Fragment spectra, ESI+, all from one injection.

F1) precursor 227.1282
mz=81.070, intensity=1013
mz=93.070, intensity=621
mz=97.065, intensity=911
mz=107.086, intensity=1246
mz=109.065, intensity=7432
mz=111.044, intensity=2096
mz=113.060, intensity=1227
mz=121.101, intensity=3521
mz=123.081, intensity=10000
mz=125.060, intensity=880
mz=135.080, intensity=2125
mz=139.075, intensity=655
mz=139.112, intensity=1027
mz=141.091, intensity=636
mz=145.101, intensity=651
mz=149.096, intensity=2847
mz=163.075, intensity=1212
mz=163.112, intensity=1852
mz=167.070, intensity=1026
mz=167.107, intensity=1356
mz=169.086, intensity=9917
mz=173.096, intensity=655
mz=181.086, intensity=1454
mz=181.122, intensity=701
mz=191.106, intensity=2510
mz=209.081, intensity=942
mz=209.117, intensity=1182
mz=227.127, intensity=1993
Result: Ion formula C12H19O4+; adduct and structure open. Estimated probability 1.00. Retention 209 s.
Fragment ions: m/z 227.127 C12H19O4+ (precursor); m/z 209.117 C12H17O3+ (loss of H2O); m/z 191.106 C12H15O2+ (loss of 2 H2O); m/z 181.122 C11H17O2+ (loss of CH2O2); m/z 181.086 C10H13O3+ (loss of C2H6O); m/z 173.096 C12H13O+ (loss of 3 H2O); m/z 169.086 C9H13O3+ (loss of C3H6O); m/z 167.107 C10H15O2+ (loss of C2H4O2); m/z 167.070 C9H11O3+ (loss of C3H8O); m/z 163.112 C11H15O+ (loss of CH2O2 + H2O); m/z 163.075 C10H11O2+ (loss of C2H8O2); m/z 149.096 C10H13O+ (loss of C2H6O3); m/z 145.101 C11H13+ (loss of CH6O4); m/z 141.091 C8H13O2+ (loss of C4H6O2); m/z 139.112 C9H15O+ (loss of C3H4O3); m/z 139.075 C8H11O2+ (loss of C4H8O2); m/z 135.080 C9H11O+ (loss of C3H8O3); m/z 125.060 C7H9O2+; m/z 121.101 C9H13+; m/z 113.060 C6H9O2+; m/z 111.044 C6H7O2+; m/z 109.065 C7H9O+; m/z 107.086 C8H11+; m/z 97.065 C6H9O+; m/z 93.070 C7H9+; m/z 81.070 C6H9+

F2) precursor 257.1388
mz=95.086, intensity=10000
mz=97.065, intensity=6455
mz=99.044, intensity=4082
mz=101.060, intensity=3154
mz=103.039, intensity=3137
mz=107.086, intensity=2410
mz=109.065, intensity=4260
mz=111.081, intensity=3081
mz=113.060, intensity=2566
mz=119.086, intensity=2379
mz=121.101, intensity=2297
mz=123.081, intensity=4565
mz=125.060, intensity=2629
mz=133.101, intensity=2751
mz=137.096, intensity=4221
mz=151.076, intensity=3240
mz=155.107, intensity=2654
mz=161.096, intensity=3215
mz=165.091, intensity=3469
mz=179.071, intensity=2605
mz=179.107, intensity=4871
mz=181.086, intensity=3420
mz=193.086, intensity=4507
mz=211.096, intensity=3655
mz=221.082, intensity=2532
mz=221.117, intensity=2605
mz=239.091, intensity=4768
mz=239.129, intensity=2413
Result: Ion formula C13H21O5+; adduct and structure open. Estimated probability 0.99. Retention 210 s.
Fragment ions: m/z 239.129 C13H19O4+ (loss of H2O); m/z 221.117 C13H17O3+ (loss of 2 H2O); m/z 211.096 C11H15O4+ (loss of C2H6O); m/z 193.086 C11H13O3+ (loss of C2H8O2); m/z 181.086 C10H13O3+ (loss of C3H8O2); m/z 179.107 C11H15O2+ (loss of C2H6O3); m/z 179.071 C10H11O3+ (loss of C3H10O2); m/z 165.091 C10H13O2+ (loss of C3H8O3); m/z 161.096 C11H13O+ (loss of C2H8O4); m/z 155.107 C9H15O2+; m/z 151.076 C9H11O2+; m/z 137.096 C9H13O+; m/z 133.101 C10H13+; m/z 125.060 C7H9O2+; m/z 121.101 C9H13+; m/z 119.086 C9H11+; m/z 113.060 C6H9O2+; m/z 111.081 C7H11O+; m/z 109.065 C7H9O+; m/z 107.086 C8H11+; m/z 103.039 C4H7O3+; m/z 101.060 C5H9O2+; m/z 99.044 C5H7O2+; m/z 97.065 C6H9O+; m/z 95.086 C7H11+

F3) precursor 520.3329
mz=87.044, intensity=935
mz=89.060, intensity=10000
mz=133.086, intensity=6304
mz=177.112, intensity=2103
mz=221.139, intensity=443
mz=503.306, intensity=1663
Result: Putatively undecaethylene glycol (C22H46O12, [M+NH4]+): OCCOCCOCCOCCOCCOCCOCCOCCOCCOCCOCCO. (Organooxygen compounds). Retention 210 s.
Fragment ions: m/z 503.306 C22H47O12+ (loss of NH3); m/z 221.139 C10H21O5+; m/z 177.112 C8H17O4+; m/z 133.086 C6H13O3+; m/z 89.060 C4H9O2+; m/z 87.044 C4H7O2+

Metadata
Species named by the depositors: Cyanobacteria
Instrument: Q Exactive
Study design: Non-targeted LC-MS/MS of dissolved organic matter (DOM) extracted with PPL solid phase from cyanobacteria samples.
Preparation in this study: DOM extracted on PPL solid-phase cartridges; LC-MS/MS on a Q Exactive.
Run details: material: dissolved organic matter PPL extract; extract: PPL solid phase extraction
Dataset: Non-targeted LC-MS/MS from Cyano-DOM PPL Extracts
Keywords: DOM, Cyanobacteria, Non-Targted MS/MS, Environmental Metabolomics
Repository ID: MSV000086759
